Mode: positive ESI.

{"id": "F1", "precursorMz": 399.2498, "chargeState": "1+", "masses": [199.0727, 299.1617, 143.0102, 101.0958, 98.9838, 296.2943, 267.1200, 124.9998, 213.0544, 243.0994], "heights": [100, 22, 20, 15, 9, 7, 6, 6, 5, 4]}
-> Level 3: C18H39O7P | [M+H]+ | Tri(butoxyethyl)phosphate or isomer | CCCCOCCOP(=O)(OCCOCCCC)OCCOCCCC. Observed at 33.1 min.
Annotated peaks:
- 98.9838 H4O4P+
- 101.0958 C6H13O+
- 124.9998 C2H6O4P+
- 143.0102 C2H8O5P+
- 199.0727 C6H16O5P+
- 243.0994 C8H20O6P+ (loss of C10H20O)
- 299.1617 C12H28O6P+ (loss of C6H12O)

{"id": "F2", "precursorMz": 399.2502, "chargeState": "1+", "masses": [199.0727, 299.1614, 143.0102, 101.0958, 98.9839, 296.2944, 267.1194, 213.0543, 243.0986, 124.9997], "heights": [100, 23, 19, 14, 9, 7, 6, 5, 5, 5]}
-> Level 3: C18H39O7P | [M+H]+ | Tri(butoxyethyl)phosphate or isomer | CCCCOCCOP(=O)(OCCOCCCC)OCCOCCCC. Observed at 32.5 min.
Annotated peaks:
- 98.9839 H4O4P+
- 101.0958 C6H13O+
- 124.9997 C2H6O4P+
- 143.0102 C2H8O5P+
- 199.0727 C6H16O5P+
- 243.0986 C8H20O6P+ (loss of C10H20O)
- 299.1614 C12H28O6P+ (loss of C6H12O)

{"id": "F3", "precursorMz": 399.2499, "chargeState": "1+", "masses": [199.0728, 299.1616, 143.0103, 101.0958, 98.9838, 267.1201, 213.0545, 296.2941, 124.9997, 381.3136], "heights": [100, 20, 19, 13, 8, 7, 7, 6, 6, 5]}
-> Tentative: Tri(butoxyethyl)phosphate (C18H39O7P, [M+H]+), CCCCOCCOP(=O)(OCCOCCCC)OCCOCCCC, or a close isomer. Observed at 31.8 min.
Annotated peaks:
- 98.9838 H4O4P+
- 101.0958 C6H13O+
- 124.9997 C2H6O4P+
- 143.0103 C2H8O5P+
- 199.0728 C6H16O5P+
- 299.1616 C12H28O6P+ (loss of C6H12O)

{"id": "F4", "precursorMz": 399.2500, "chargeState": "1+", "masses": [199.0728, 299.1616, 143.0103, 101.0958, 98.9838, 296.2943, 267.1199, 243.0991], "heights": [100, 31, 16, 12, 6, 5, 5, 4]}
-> Formula C18H39O7P, ion [M+H]+. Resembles Tri(butoxyethyl)phosphate (CCCCOCCOP(=O)(OCCOCCCC)OCCOCCCC) but not peak for peak; possibly an isomer. Observed at 33.2 min.
Annotated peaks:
- 98.9838 H4O4P+
- 101.0958 C6H13O+
- 143.0103 C2H8O5P+
- 199.0728 C6H16O5P+
- 243.0991 C8H20O6P+ (loss of C10H20O)
- 299.1616 C12H28O6P+ (loss of C6H12O)

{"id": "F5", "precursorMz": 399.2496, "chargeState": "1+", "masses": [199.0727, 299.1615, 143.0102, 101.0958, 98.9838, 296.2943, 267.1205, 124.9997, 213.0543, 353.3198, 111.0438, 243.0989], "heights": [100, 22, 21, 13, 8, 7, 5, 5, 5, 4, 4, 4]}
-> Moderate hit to Tri(butoxyethyl)phosphate, CCCCOCCOP(=O)(OCCOCCCC)OCCOCCCC; C18H39O7P as [M+H]+. The formula is firmer than the structure. Observed at 32.8 min.
Annotated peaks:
- 98.9838 H4O4P+
- 101.0958 C6H13O+
- 124.9997 C2H6O4P+
- 143.0102 C2H8O5P+
- 199.0727 C6H16O5P+
- 243.0989 C8H20O6P+ (loss of C10H20O)
- 299.1615 C12H28O6P+ (loss of C6H12O)

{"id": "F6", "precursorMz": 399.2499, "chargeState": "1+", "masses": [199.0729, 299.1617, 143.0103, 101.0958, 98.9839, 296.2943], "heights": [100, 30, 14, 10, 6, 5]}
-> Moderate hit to Tri(butoxyethyl)phosphate, CCCCOCCOP(=O)(OCCOCCCC)OCCOCCCC; C18H39O7P as [M+H]+. The formula is firmer than the structure. Observed at 32.1 min.
Annotated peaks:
- 98.9839 H4O4P+
- 101.0958 C6H13O+
- 143.0103 C2H8O5P+
- 199.0729 C6H16O5P+
- 299.1617 C12H28O6P+ (loss of C6H12O)

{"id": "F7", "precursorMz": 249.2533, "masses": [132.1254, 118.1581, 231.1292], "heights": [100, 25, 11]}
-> Unassigned. Observed at 30.6 min.

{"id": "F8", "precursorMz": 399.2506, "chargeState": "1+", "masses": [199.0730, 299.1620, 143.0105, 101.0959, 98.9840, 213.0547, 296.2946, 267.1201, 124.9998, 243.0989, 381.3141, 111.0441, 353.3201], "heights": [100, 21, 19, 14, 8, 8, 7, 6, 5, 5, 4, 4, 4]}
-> C18H39O7P, [M+H]+: Tri(butoxyethyl)phosphate or an isomer (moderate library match). CCCCOCCOP(=O)(OCCOCCCC)OCCOCCCC. Observed at 30.9 min.
Annotated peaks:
- 98.9840 H4O4P+
- 101.0959 C6H13O+
- 124.9998 C2H6O4P+
- 143.0105 C2H8O5P+
- 199.0730 C6H16O5P+
- 243.0989 C8H20O6P+ (loss of C10H20O)
- 299.1620 C12H28O6P+ (loss of C6H12O)

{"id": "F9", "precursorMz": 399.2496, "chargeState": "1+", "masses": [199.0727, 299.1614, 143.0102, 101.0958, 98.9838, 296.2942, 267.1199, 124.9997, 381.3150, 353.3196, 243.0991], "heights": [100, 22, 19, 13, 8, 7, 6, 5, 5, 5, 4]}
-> Level 3: C18H39O7P | [M+H]+ | Tri(butoxyethyl)phosphate or isomer | CCCCOCCOP(=O)(OCCOCCCC)OCCOCCCC. Observed at 33.4 min.
Annotated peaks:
- 98.9838 H4O4P+
- 101.0958 C6H13O+
- 124.9997 C2H6O4P+
- 143.0102 C2H8O5P+
- 199.0727 C6H16O5P+
- 243.0991 C8H20O6P+ (loss of C10H20O)
- 299.1614 C12H28O6P+ (loss of C6H12O)

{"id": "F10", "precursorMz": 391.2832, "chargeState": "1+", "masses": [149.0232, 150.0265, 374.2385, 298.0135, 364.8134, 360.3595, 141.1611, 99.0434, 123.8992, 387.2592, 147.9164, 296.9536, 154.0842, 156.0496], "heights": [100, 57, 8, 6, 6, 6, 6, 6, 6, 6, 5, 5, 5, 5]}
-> The ion is C24H39O4+. Observed at 31.9 min.
Annotated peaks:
- 99.0434 C5H7O2+
- 149.0232 C8H5O3+
Chance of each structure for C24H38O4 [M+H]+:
- Dioctyl Phthalate, CCCCCCCCOC(=O)c1ccccc1C(=O)OCCCCCCCC, p=0.06
- Di-n-2-propylpentylphthalate, CCCC(CCC)COC(=O)c1ccccc1C(=O)OCC(CCC)CCC, p=0.05
- Diisooctyl phthalate, CC(C)CCCCCOC(=O)c1ccccc1C(=O)OCCCCCC(C)C, p=0.05
- something else, p=0.84

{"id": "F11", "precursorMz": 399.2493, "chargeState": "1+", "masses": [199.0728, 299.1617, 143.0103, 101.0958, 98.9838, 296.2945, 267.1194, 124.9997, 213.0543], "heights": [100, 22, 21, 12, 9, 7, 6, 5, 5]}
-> C18H39O7P, [M+H]+: Tri(butoxyethyl)phosphate or an isomer (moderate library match). CCCCOCCOP(=O)(OCCOCCCC)OCCOCCCC. Observed at 32.7 min.
Annotated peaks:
- 98.9838 H4O4P+
- 101.0958 C6H13O+
- 124.9997 C2H6O4P+
- 143.0103 C2H8O5P+
- 199.0728 C6H16O5P+
- 299.1617 C12H28O6P+ (loss of C6H12O)

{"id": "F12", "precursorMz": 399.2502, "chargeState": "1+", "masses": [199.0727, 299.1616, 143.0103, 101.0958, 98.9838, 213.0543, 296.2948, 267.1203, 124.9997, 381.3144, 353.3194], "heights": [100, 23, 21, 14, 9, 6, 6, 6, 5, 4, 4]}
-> Level 3: C18H39O7P | [M+H]+ | Tri(butoxyethyl)phosphate or isomer | CCCCOCCOP(=O)(OCCOCCCC)OCCOCCCC. Observed at 31.9 min.
Annotated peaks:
- 98.9838 H4O4P+
- 101.0958 C6H13O+
- 124.9997 C2H6O4P+
- 143.0103 C2H8O5P+
- 199.0727 C6H16O5P+
- 299.1616 C12H28O6P+ (loss of C6H12O)

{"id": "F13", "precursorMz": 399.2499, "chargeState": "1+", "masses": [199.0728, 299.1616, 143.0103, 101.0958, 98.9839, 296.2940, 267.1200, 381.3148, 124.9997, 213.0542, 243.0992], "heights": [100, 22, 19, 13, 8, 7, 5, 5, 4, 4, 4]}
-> [M+H]+ of C18H39O7P. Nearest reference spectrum Tri(butoxyethyl)phosphate, CCCCOCCOP(=O)(OCCOCCCC)OCCOCCCC; the fit is partial, so an isomer is as likely. Observed at 33.0 min.
Annotated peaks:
- 98.9839 H4O4P+
- 101.0958 C6H13O+
- 124.9997 C2H6O4P+
- 143.0103 C2H8O5P+
- 199.0728 C6H16O5P+
- 243.0992 C8H20O6P+ (loss of C10H20O)
- 299.1616 C12H28O6P+ (loss of C6H12O)

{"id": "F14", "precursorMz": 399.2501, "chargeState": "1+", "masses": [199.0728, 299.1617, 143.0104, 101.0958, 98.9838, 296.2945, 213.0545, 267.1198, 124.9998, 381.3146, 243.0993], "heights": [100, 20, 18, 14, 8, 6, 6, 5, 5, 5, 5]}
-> [M+H]+ of C18H39O7P. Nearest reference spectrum Tri(butoxyethyl)phosphate, CCCCOCCOP(=O)(OCCOCCCC)OCCOCCCC; the fit is partial, so an isomer is as likely. Observed at 32.4 min.
Annotated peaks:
- 98.9838 H4O4P+
- 101.0958 C6H13O+
- 124.9998 C2H6O4P+
- 143.0104 C2H8O5P+
- 199.0728 C6H16O5P+
- 243.0993 C8H20O6P+ (loss of C10H20O)
- 299.1617 C12H28O6P+ (loss of C6H12O)

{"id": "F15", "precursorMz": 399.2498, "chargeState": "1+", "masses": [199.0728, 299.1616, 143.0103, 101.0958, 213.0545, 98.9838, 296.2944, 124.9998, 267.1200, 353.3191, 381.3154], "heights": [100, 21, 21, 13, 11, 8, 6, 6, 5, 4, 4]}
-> Tentative: Tri(butoxyethyl)phosphate (C18H39O7P, [M+H]+), CCCCOCCOP(=O)(OCCOCCCC)OCCOCCCC, or a close isomer. Observed at 30.7 min.
Annotated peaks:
- 98.9838 H4O4P+
- 101.0958 C6H13O+
- 124.9998 C2H6O4P+
- 143.0103 C2H8O5P+
- 199.0728 C6H16O5P+
- 299.1616 C12H28O6P+ (loss of C6H12O)

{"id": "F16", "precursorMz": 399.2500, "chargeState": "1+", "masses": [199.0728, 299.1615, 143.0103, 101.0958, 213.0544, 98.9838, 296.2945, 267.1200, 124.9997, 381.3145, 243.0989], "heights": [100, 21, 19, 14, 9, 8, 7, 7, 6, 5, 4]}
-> [M+H]+ of C18H39O7P. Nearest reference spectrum Tri(butoxyethyl)phosphate, CCCCOCCOP(=O)(OCCOCCCC)OCCOCCCC; the fit is partial, so an isomer is as likely. Observed at 31.1 min.
Annotated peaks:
- 98.9838 H4O4P+
- 101.0958 C6H13O+
- 124.9997 C2H6O4P+
- 143.0103 C2H8O5P+
- 199.0728 C6H16O5P+
- 243.0989 C8H20O6P+ (loss of C10H20O)
- 299.1615 C12H28O6P+ (loss of C6H12O)

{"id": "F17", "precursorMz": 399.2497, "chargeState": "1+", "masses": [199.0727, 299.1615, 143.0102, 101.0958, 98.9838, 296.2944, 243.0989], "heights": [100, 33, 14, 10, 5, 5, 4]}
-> Level 3: C18H39O7P | [M+H]+ | Tri(butoxyethyl)phosphate or isomer | CCCCOCCOP(=O)(OCCOCCCC)OCCOCCCC. Observed at 31.3 min.
Annotated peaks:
- 98.9838 H4O4P+
- 101.0958 C6H13O+
- 143.0102 C2H8O5P+
- 199.0727 C6H16O5P+
- 243.0989 C8H20O6P+ (loss of C10H20O)
- 299.1615 C12H28O6P+ (loss of C6H12O)

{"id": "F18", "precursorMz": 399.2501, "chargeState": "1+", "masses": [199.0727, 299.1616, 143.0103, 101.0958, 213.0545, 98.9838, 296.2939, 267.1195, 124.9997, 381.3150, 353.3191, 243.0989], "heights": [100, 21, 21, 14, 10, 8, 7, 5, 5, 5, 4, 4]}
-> [M+H]+ of C18H39O7P. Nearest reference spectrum Tri(butoxyethyl)phosphate, CCCCOCCOP(=O)(OCCOCCCC)OCCOCCCC; the fit is partial, so an isomer is as likely. Observed at 30.5 min.
Annotated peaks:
- 98.9838 H4O4P+
- 101.0958 C6H13O+
- 124.9997 C2H6O4P+
- 143.0103 C2H8O5P+
- 199.0727 C6H16O5P+
- 243.0989 C8H20O6P+ (loss of C10H20O)
- 299.1616 C12H28O6P+ (loss of C6H12O)

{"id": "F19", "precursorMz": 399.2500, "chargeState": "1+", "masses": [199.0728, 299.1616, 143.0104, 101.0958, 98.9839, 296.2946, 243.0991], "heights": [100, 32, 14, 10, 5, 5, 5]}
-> [M+H]+ of C18H39O7P. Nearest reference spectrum Tri(butoxyethyl)phosphate, CCCCOCCOP(=O)(OCCOCCCC)OCCOCCCC; the fit is partial, so an isomer is as likely. Observed at 31.6 min.
Annotated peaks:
- 98.9839 H4O4P+
- 101.0958 C6H13O+
- 143.0104 C2H8O5P+
- 199.0728 C6H16O5P+
- 243.0991 C8H20O6P+ (loss of C10H20O)
- 299.1616 C12H28O6P+ (loss of C6H12O)

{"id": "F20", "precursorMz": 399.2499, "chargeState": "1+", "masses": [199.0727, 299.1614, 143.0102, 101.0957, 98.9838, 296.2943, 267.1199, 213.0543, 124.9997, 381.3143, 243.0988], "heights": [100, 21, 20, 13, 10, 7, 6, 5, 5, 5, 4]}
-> Formula C18H39O7P, ion [M+H]+. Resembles Tri(butoxyethyl)phosphate (CCCCOCCOP(=O)(OCCOCCCC)OCCOCCCC) but not peak for peak; possibly an isomer. Observed at 32.2 min.
Annotated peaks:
- 98.9838 H4O4P+
- 101.0957 C6H13O+
- 124.9997 C2H6O4P+
- 143.0102 C2H8O5P+
- 199.0727 C6H16O5P+
- 243.0988 C8H20O6P+ (loss of C10H20O)
- 299.1614 C12H28O6P+ (loss of C6H12O)

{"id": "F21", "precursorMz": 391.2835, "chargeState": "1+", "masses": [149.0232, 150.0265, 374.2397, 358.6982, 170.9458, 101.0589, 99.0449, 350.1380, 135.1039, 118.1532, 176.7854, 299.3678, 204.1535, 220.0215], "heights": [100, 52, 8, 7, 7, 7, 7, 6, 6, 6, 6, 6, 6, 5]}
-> The ion is C24H39O4+. Likely class: Benzene and substituted derivatives. Observed at 30.7 min.
Annotated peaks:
- 101.0589 C5H9O2+
- 149.0232 C8H5O3+
Chance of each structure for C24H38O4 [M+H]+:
- Dioctyl Phthalate, CCCCCCCCOC(=O)c1ccccc1C(=O)OCCCCCCCC, p=0.06
- Di-n-2-propylpentylphthalate, CCCC(CCC)COC(=O)c1ccccc1C(=O)OCC(CCC)CCC, p=0.05
- Diisooctyl phthalate, CC(C)CCCCCOC(=O)c1ccccc1C(=O)OCCCCCC(C)C, p=0.05
- something else, p=0.84

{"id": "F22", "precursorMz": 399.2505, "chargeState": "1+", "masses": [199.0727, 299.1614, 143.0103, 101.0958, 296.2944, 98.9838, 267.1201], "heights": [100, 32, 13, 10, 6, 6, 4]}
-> Level 3: C18H39O7P | [M+H]+ | Tri(butoxyethyl)phosphate or isomer | CCCCOCCOP(=O)(OCCOCCCC)OCCOCCCC. Observed at 31.5 min.
Annotated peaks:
- 98.9838 H4O4P+
- 101.0958 C6H13O+
- 143.0103 C2H8O5P+
- 199.0727 C6H16O5P+
- 299.1614 C12H28O6P+ (loss of C6H12O)

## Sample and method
Mass spectrometer: LTQ Velos ETD
Run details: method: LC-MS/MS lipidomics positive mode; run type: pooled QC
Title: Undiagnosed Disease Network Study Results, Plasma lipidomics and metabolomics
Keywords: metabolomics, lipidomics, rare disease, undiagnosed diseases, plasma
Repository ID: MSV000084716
